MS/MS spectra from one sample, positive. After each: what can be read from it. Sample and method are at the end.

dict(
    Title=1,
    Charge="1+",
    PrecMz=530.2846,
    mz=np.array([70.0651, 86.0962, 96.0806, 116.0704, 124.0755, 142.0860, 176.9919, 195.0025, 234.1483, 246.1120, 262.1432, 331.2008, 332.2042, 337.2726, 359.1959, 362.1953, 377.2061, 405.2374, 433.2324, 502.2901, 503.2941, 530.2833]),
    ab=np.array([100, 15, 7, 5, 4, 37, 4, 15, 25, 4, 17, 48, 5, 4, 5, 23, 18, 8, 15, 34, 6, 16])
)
Main product ions: 331.2008 C19H27N2O3+, 142.0860 C7H12NO2+, 70.0651 C4H8N+. Ion C28H40N3O7+, likely [M+H]+ of C28H39N3O7; structure open. Retention time: 6.3 min.

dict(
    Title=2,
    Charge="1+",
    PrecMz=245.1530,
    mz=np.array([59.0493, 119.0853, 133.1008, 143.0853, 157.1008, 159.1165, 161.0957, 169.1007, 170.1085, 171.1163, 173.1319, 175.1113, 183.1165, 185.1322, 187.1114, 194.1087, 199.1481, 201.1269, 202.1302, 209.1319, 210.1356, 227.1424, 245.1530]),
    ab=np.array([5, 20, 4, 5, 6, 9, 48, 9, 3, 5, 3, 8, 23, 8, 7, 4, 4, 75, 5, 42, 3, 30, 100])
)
Fragments: 227.1424 C16H19O+, 209.1319 C16H17+, 201.1269 C14H17O+, 183.1165 C14H15+, 161.0957 C11H13O+, 119.0853 C9H11+. Composition C16H21O2+; not identified further. Retention time: 6.3 min.

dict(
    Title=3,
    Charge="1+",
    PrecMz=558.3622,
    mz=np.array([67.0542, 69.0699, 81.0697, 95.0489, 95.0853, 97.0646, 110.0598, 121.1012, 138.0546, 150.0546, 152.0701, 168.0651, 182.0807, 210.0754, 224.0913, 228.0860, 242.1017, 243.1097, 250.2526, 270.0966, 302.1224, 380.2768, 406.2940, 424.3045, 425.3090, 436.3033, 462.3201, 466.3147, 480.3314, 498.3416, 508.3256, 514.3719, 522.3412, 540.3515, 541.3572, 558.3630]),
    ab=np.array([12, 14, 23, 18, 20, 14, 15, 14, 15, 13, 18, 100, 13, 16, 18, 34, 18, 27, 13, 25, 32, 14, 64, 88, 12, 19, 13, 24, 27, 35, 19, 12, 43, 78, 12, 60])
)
Main product ions: 540.3515 C29H50NO8+, 522.3412 C29H48NO7+, 498.3416 C27H48NO7+, 424.3045 C24H42NO5+, 406.2940 C24H40NO4+, 168.0651 C8H10NO3+. Composition C29H52NO9+; not identified further. Retention time: 6.3 min.

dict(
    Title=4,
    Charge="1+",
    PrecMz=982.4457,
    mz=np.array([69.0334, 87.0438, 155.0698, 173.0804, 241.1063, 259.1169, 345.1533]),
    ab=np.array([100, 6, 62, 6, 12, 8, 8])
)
Ion C44H72NO23+, likely [M+NH4]+ of C44H68O23; structure open. Retention time: 6.3 min.
Ranked candidates for C44H68O23 [M+NH4]+: CC(O)CC(=O)OC(C)CC(=O)OC(C)CC(=O)OC(C)CC(=O)OC(C)CC(=O)OC(C)CC(=O)OC(C)CC(=O)OC(C)CC(=O)OC(C)CC(=O)OC(C)CC(=O)OC(C)CC(=O)O (in silico): 19% | none of these: 81%

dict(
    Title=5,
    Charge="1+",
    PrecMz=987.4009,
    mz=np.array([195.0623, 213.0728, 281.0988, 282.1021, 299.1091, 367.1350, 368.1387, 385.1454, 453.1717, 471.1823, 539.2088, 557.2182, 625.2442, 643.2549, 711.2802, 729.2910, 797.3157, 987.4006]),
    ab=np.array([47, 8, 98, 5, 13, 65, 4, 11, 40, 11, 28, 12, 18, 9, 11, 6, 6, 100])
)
Fragments: 367.1350 C16H24NaO8+, 281.0988 C12H18NaO6+. Ion C44H68NaO23+, likely [M+Na]+ of C44H68O23; structure open. Retention time: 6.3 min.
Ranked candidates for C44H68O23 [M+Na]+: CC(O)CC(=O)OC(C)CC(=O)OC(C)CC(=O)OC(C)CC(=O)OC(C)CC(=O)OC(C)CC(=O)OC(C)CC(=O)OC(C)CC(=O)OC(C)CC(=O)OC(C)CC(=O)OC(C)CC(=O)O (in silico): 22% | none of these: 78%

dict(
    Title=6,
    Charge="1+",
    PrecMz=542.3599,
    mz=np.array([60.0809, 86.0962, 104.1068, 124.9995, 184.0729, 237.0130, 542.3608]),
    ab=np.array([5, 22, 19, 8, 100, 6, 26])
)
Fragments: 184.0729 C5H15NO4P+, 86.0962 C5H12N+. Composition C29H53NO6P+; not identified further. Retention time: 6.4 min.
Ranked candidates for C29H53NO6P [M]+: CCCCCC=CCC=CCC=CCC=CCCCC(=O)OC(CC)COP(=O)(O)OCC[N+](C)(C)C: 10% | CC(CCC(=O)O)C1CCC2C3CCC4CC(OP(=O)(O)OCC[N+](C)(C)C)CCC4(C)C3CCC12C: 4% | none of these: 86%

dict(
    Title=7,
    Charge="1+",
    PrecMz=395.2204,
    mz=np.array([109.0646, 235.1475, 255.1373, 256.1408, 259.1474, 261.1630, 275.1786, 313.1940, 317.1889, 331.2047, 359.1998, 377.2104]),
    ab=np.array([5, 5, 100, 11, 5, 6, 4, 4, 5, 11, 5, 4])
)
Fragments: 331.2047 C24H27O+, 255.1373 C17H19O2+. Composition C25H31O4+; not identified further. Retention time: 6.4 min.

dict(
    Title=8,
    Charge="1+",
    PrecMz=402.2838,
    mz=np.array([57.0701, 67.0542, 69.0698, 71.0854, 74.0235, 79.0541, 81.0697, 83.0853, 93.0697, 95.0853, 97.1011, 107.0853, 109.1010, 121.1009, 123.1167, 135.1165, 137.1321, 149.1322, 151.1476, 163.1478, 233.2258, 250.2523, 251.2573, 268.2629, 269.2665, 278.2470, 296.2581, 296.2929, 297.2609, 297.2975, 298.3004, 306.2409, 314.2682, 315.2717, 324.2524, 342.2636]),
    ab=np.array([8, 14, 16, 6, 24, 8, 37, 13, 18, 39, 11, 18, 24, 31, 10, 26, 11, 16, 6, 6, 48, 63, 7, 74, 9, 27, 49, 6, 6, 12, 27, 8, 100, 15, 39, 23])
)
Assigned ions: 324.2524 C19H34NO3+, 314.2682 C18H36NO3+, 296.2581 C18H34NO2+, 268.2629 C17H34NO+, 250.2523 C17H32N+, 233.2258 C17H29+. Ion C21H40NO6+, likely [M+H]+ of C21H39NO6; structure open. Retention time: 6.4 min.

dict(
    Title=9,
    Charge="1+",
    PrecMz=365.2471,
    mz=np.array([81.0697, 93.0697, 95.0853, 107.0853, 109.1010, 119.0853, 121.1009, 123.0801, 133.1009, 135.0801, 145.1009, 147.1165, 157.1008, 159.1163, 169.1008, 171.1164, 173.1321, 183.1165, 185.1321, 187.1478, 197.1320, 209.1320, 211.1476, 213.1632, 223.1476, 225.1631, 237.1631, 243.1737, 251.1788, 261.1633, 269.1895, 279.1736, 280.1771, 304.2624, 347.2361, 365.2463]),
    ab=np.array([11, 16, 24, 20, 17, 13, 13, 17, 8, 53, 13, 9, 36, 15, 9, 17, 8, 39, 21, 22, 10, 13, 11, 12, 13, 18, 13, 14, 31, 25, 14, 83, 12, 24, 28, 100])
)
Ion formula probably C25H33O2+. Another ion of the same compound would help confirm this. Retention time: 6.4 min.

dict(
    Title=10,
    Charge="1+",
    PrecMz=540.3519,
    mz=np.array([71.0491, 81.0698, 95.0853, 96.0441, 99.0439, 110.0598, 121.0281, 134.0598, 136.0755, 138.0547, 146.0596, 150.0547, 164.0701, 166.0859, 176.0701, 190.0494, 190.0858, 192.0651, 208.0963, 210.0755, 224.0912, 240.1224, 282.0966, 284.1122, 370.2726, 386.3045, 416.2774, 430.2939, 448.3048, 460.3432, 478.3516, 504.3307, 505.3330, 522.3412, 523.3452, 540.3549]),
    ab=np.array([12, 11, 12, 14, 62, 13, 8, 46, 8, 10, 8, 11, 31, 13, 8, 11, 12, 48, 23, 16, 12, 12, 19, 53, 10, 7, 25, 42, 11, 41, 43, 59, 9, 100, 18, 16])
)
Main product ions: 522.3412 C29H48NO7+, 99.0439 C5H7O2+. Ion formula probably C29H50NO8+. Retention time: 6.5 min.

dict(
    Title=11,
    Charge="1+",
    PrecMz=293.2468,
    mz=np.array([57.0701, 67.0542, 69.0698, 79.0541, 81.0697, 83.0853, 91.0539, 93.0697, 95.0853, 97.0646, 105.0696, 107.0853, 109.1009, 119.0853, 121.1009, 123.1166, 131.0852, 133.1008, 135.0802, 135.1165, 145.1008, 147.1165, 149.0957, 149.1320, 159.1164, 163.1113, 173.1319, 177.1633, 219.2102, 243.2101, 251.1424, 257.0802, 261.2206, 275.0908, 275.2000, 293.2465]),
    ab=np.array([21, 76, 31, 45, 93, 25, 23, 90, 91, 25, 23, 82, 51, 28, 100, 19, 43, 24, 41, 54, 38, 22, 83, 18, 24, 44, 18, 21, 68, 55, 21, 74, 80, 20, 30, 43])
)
Main product ions: 149.0957 C10H13O+, 95.0853 C7H11+, 93.0697 C7H9+, 81.0697 C6H9+. Composition C19H33O2+; not identified further. Retention time: 6.5 min.

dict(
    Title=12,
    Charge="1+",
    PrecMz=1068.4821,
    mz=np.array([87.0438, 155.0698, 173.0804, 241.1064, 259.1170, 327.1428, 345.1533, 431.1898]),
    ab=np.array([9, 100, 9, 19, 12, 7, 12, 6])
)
Main product ions: 259.1170 C12H19O6+, 241.1064 C12H17O5+, 155.0698 C8H11O3+. Ion C48H78NO25+, likely [M+NH4]+ of C48H74O25; structure open. Retention time: 6.5 min.
Ranked candidates for C48H74O25 [M+NH4]+: CC(O)CC(=O)OC(C)CC(=O)OC(C)CC(=O)OC(C)CC(=O)OC(C)CC(=O)OC(C)CC(=O)OC(C)CC(=O)OC(C)CC(=O)OC(C)CC(=O)OC(C)CC(=O)OC(C)CC(=O)OC(C)CC(=O)O (in silico): 21% | none of these: 79%

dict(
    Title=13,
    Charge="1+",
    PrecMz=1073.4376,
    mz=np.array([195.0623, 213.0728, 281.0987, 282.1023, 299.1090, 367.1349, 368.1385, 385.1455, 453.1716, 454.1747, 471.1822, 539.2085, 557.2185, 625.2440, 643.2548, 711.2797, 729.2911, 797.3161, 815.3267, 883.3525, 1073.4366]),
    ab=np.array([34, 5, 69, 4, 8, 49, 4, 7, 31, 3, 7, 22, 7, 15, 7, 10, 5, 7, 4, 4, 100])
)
Ion C48H74NaO25+, likely [M+Na]+ of C48H74O25; structure open. Retention time: 6.5 min.
Ranked candidates for C48H74O25 [M+Na]+: CC(O)CC(=O)OC(C)CC(=O)OC(C)CC(=O)OC(C)CC(=O)OC(C)CC(=O)OC(C)CC(=O)OC(C)CC(=O)OC(C)CC(=O)OC(C)CC(=O)OC(C)CC(=O)OC(C)CC(=O)OC(C)CC(=O)O (in silico): 22% | none of these: 78%

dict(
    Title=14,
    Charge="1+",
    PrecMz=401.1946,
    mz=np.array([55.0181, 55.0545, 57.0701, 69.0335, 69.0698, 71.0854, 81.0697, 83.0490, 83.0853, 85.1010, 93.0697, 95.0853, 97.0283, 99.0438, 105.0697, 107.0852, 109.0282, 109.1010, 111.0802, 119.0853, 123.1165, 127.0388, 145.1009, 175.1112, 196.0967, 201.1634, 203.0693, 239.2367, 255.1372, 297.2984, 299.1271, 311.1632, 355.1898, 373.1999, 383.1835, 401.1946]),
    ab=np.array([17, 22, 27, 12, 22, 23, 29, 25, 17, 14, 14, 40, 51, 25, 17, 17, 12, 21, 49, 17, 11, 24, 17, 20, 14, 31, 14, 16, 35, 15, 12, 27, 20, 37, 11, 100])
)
Main product ions: 111.0802 C7H11O+, 97.0283 C5H5O2+, 95.0853 C7H11+. Composition C23H29O6+; not identified further. Retention time: 6.6 min.

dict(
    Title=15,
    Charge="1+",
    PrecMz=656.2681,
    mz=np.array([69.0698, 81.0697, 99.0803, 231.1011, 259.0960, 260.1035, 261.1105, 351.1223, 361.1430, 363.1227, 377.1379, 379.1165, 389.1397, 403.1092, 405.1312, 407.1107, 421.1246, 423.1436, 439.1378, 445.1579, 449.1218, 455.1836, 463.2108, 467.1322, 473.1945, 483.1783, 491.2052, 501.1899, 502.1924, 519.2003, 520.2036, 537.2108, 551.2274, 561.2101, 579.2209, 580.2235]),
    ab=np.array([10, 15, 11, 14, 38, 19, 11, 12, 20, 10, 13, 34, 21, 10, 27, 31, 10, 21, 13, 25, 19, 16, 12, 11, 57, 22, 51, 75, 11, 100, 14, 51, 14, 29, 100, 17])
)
Assigned ions: 579.2209 C32H35O10+, 519.2003 C30H31O8+, 473.1945 C29H29O6+. Composition C34H42NO12+; not identified further. Retention time: 6.6 min.

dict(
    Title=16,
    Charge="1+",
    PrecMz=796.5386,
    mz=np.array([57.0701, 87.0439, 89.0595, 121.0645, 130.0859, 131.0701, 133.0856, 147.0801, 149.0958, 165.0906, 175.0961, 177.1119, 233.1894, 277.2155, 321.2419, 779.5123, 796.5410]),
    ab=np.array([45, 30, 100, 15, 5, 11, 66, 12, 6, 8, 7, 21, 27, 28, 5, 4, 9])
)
Fragment formulas: 277.2155 C18H29O2+, 233.1894 C16H25O+, 133.0856 C6H13O3+, 89.0595 C4H9O2+, 87.0439 C4H7O2+, 57.0701 C4H9+. Ion C40H78NO14+, likely [M+NH4]+ of C40H74O14; structure open. Retention time: 6.6 min.
Ranked candidates for C40H74O14 [M+NH4]+: Triton X-100.13, CC(C)(C)CC(C)(C)c1ccc(OCCOCCOCCOCCOCCOCCOCCOCCOCCOCCOCCOCCOCCO)cc1: 48% | CCCCCCCCc1ccc(OCCOCCOCCOCCOCCOCCOCCOCCOCCOCCOCCOCCOCCO)cc1: 15% | none of these: 37%

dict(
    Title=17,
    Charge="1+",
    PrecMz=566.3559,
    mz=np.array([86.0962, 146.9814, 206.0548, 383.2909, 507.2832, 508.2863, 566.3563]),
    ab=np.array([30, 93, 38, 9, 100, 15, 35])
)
Composition C29H54NNaO6P+; not identified further. Another ion of the same compound would help confirm this. Retention time: 6.7 min.

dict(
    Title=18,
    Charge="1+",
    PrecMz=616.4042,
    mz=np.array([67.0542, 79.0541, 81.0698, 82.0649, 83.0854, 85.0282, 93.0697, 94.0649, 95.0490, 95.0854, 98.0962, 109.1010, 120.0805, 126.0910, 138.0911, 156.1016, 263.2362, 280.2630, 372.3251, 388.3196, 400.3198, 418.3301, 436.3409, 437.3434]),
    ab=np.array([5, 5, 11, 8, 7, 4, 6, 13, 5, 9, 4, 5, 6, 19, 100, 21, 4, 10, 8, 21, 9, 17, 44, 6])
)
Fragments: 436.3409 C26H46NO4+, 138.0911 C8H12NO+. Composition C32H58NO10+; not identified further. Retention time: 6.7 min.

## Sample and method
Organism or sample type: Alternaria
MS platform: Q Exactive
Material: fungal culture extract
Method: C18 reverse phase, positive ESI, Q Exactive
Time: 3 weeks
Extract: ethyl acetate
Project: Chemical and Genetic Fungal Diversity
Accession: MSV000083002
